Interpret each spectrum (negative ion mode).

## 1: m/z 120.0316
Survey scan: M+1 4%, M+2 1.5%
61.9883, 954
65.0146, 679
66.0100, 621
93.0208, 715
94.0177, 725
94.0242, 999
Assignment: No confident match or formula. RT 545 s. CE 40.

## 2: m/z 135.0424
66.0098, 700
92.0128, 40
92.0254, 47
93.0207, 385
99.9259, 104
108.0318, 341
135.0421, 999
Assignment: Likely formula C4H4N6 ([M-H]-, ion C4H3N6-). Estimated probability 0.99. RT 531 s. CE 40.

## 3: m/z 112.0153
68.0018, 640 C2N2O-•
68.9958, 354
69.0094, 124 C2HN2O-
112.0154, 999 C3H2N3O2- precursor
Assignment: Likely formula C3H3N3O2 ([M-H]-, ion C3H2N3O2-). Estimated probability 0.99. RT 539 s. CE 40.

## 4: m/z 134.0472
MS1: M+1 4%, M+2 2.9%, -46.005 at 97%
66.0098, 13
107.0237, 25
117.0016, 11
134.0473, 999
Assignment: Composition C5H4N5-; not identified further. Estimated probability 1.00. RT 548 s. CE 10.

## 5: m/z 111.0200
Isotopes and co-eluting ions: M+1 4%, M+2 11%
55.0189, 240 C3H3O-
106.9112, 200
111.0202, 999 C4H3N2O2- precursor
Assignment: Composition C4H3N2O2-; not identified further. This ion alone may not settle the call. Estimated probability 0.96. RT 556 s. CE 30.

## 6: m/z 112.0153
68.0015, 586 C2N2O-•
68.9956, 174
69.0093, 89 C2HN2O-
112.0156, 999 C3H2N3O2- precursor
Assignment: Likely formula C3H3N3O2 ([M-H]-, ion C3H2N3O2-). Estimated probability 0.99. RT 553 s. CE 40.

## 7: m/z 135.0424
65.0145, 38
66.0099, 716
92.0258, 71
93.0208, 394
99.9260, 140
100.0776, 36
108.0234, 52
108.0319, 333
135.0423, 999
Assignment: Likely formula C4H4N6 ([M-H]-, ion C4H3N6-). Estimated probability 0.98. RT 553 s. CE 40.

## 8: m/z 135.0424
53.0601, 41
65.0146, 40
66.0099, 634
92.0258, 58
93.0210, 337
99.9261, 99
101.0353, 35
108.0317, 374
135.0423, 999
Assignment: Likely formula C4H4N6 ([M-H]-, ion C4H3N6-). Estimated probability 0.98. RT 542 s. CE 40.

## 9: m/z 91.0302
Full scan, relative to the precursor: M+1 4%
50.0035, 324 C3N-
57.0420, 70
77.1051, 73
91.0301, 999 C5H3N2- precursor
Assignment: Likely formula C5H4N2 ([M-H]-, ion C5H3N2-). Estimated probability 0.91. RT 547 s. CE 40.
Possible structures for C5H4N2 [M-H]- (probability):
- 28% Pyrrole-2-carbonitrile, N#Cc1ccc[nH]1
- 4% 1H-pyrrole-3-carbonitrile, N#Cc1cc[nH]c1
- 68% none of these

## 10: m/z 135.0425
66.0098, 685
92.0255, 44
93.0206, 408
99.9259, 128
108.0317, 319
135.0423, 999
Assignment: Likely formula C4H4N6 ([M-H]-, ion C4H3N6-). Estimated probability 0.98. RT 547 s. CE 40.
Possible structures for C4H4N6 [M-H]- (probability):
- 5% [1,2,4]triazolo[1,5-a][1,3,5]triazin-7-amine, Nc1ncnc2ncnn12
- 5% 4,6-diamino-1,3,5-triazine-2-carbonitrile, N#Cc1nc(N)nc(N)n1
- 3% N=c1nc2nc[nH]nc-2[nH]1 (in silico)
- 87% none of these

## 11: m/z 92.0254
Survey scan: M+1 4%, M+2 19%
54.9497, 48
65.0146, 548 C3HN2-
66.0100, 213
80.9457, 45
92.0256, 999 C4H2N3- precursor
Assignment: Likely formula C4H3N3 ([M-H]-, ion C4H2N3-). Estimated probability 0.94. RT 546 s. CE 40.

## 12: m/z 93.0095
64.0067, 64
65.0145, 999 C3HN2-
66.0098, 342
70.0745, 47
89.9511, 47
Assignment: Likely formula C4H2N2O ([M-H]-, ion C4HN2O-). Estimated probability 0.97. RT 551 s. CE 40.
Possible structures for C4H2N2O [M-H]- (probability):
- 29% 2-(hydroxymethylidene)propanedinitrile, N#CC(C#N)=CO
- 71% none of these

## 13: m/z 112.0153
68.0017, 853 C2N2O-•
68.9959, 253
69.0095, 121 C2HN2O-
73.0059, 123
78.9573, 127
112.0153, 999 C3H2N3O2- precursor
Assignment: Likely formula C3H3N3O2 ([M-H]-, ion C3H2N3O2-). Estimated probability 0.97. RT 533 s. CE 40.

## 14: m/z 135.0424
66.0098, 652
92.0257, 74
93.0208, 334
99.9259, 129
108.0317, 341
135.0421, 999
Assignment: Likely formula C4H4N6 ([M-H]-, ion C4H3N6-). Estimated probability 0.98. RT 536 s. CE 40.
Possible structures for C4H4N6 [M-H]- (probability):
- 5% [1,2,4]triazolo[1,5-a][1,3,5]triazin-7-amine, Nc1ncnc2ncnn12
- 5% 4,6-diamino-1,3,5-triazine-2-carbonitrile, N#Cc1nc(N)nc(N)n1
- 3% N=c1nc2nc[nH]nc-2[nH]1 (in silico)
- 87% none of these

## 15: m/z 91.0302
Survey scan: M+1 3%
50.0036, 357 C3N-
70.8793, 70
74.9909, 68
91.0302, 999 C5H3N2- precursor
Assignment: Likely formula C5H4N2 ([M-H]-, ion C5H3N2-). Estimated probability 0.90. RT 552 s. CE 40.
Possible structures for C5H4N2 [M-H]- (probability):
- 28% Pyrrole-2-carbonitrile, N#Cc1ccc[nH]1
- 4% 1H-pyrrole-3-carbonitrile, N#Cc1cc[nH]c1
- 68% none of these

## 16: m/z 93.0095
64.0065, 80
65.0146, 999 C3HN2-
65.9984, 77 C3NO-
66.0098, 407
79.9341, 47
Assignment: Likely formula C4H2N2O ([M-H]-, ion C4HN2O-). Estimated probability 0.97. RT 557 s. CE 40.
Possible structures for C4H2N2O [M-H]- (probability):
- 29% 2-(hydroxymethylidene)propanedinitrile, N#CC(C#N)=CO
- 71% none of these

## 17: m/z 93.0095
64.0066, 86
65.0145, 999 C3HN2-
65.9985, 119 C3NO-
66.0098, 351
Assignment: Likely formula C4H2N2O ([M-H]-, ion C4HN2O-). Estimated probability 0.97. RT 535 s. CE 40.
Possible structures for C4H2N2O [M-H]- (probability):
- 29% 2-(hydroxymethylidene)propanedinitrile, N#CC(C#N)=CO
- 71% none of these

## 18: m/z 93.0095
64.0067, 60
65.0145, 999 C3HN2-
65.9989, 54 C3NO-
66.0098, 380
Assignment: Likely formula C4H2N2O ([M-H]-, ion C4HN2O-). Estimated probability 0.97. RT 540 s. CE 40.
Possible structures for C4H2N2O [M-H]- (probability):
- 29% 2-(hydroxymethylidene)propanedinitrile, N#CC(C#N)=CO
- 71% none of these

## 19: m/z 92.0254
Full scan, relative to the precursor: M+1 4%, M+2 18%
65.0146, 541 C3HN2-
66.0100, 182
66.0317, 52
92.0255, 999 C4H2N3- precursor
Assignment: Likely formula C4H3N3 ([M-H]-, ion C4H2N3-). Estimated probability 0.92. RT 557 s. CE 40.

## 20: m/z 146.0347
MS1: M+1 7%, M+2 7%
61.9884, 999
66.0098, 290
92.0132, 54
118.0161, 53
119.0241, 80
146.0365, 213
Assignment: No confident match or formula. RT 542 s. CE 40.

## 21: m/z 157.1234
59.0140, 492 C2H3O2-
112.9225, 274
157.1237, 999 C9H17O2- precursor
Assignment: Likely formula C9H18O2 ([M-H]-, ion C9H17O2-). Estimated probability 0.98. RT 553 s. CE 40.
Possible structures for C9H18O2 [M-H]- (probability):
- 4% 3-ethyl-3,4-dimethylpentanoic acid, CCC(C)(CC(=O)O)C(C)C
- 4% 3,5,5-trimethyl-hexanoic acid, CC(CC(=O)O)CC(C)(C)C
- 4% Heptyl acetate, CCCCCCCOC(C)=O
- 88% none of these

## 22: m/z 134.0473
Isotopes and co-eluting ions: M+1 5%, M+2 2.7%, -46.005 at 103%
66.0095, 17
70.0880, 10
107.0243, 24
107.0357, 11 C4H3N4-
134.0473, 999 C5H4N5- precursor
Assignment: Composition C5H4N5-; not identified further. Estimated probability 1.00. RT 537 s. CE 10.

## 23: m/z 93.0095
65.0146, 999 C3HN2-
65.0439, 47
65.9986, 59 C3NO-
66.0098, 469
Assignment: Likely formula C4H2N2O ([M-H]-, ion C4HN2O-). Estimated probability 0.97. RT 546 s. CE 40.
Possible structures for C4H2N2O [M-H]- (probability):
- 29% 2-(hydroxymethylidene)propanedinitrile, N#CC(C#N)=CO
- 71% none of these

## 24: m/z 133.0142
69.0452, 463
71.0140, 541 C3H3O2-
79.0566, 499
115.0036, 630 C4H3O4-
133.0154, 999 C4H5O5- precursor
Assignment: Composition C4H5O5-; not identified further. Estimated probability 1.00. RT 531 s. CE 40.

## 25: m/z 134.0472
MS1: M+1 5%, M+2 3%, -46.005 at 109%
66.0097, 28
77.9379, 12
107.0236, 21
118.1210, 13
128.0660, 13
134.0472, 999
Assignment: Composition C5H4N5-; not identified further. Estimated probability 0.96. RT 532 s. CE 10.

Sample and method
Mass spectrometer: Thermo Orbitrap Exploris 120
Preparation in this study: Cells extracted with cold 80% methanol, sonicated, dried and reconstituted. HILIC (Z-HILIC) LC with Orbitrap Exploris 120, negative ESI, full scan m/z 70-1050 at 120000 resolution, data-dependent MS2.
Sample metadata: run type: pooled QC; material: Tumor cells; chromatography: HILIC; Atlantis Premier BEH Z-HILIC Column (2.1 × 100 mm, 1.7 μm)
Study: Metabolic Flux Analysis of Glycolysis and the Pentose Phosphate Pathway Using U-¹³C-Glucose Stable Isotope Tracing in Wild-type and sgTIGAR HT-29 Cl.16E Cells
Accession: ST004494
